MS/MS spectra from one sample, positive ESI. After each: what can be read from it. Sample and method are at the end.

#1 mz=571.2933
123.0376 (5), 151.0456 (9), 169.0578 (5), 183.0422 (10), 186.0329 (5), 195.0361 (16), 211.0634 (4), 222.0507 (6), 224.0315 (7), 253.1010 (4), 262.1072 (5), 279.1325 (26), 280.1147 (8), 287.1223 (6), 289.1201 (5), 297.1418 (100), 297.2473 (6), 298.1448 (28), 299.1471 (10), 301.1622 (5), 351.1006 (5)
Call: Ion C24H44N4NaO10+, likely [2M+Na]+ of C12H22N2O5; structure open. Another ion of the same compound would help confirm this. tR 2.0 min.

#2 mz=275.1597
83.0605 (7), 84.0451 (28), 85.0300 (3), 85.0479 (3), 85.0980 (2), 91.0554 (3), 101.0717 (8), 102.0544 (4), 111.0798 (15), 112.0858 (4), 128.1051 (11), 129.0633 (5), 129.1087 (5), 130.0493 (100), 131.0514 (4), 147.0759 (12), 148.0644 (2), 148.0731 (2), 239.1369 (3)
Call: Ion C12H23N2O5+, likely [M+H]+ of C12H22N2O5; structure open. Class: Carboxylic acids and derivatives. tR 1.9 min.

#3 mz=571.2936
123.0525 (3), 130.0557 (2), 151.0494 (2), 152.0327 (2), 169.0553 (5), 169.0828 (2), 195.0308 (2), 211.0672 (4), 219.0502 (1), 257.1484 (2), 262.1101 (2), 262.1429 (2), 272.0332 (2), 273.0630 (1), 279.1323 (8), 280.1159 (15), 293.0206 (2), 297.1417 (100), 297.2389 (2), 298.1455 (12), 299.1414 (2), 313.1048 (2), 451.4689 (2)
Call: Ion C24H44N4NaO10+, likely [2M+Na]+ of C12H22N2O5; structure open. Class: Carboxylic acids and derivatives. Another ion of the same compound would help confirm this. tR 1.9 min.

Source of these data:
Source: Homo sapiens
Acquired on: maXis
This injection: material: axilla skin swab; method: reverse phase C18, ESI positive, maXis Impact HD; side: Left; clinical group: transplant recipients, chronic illness; extract: methanol 100%; treatment: immunosuppressant therapy after organ transplant; time: lab visit
Title: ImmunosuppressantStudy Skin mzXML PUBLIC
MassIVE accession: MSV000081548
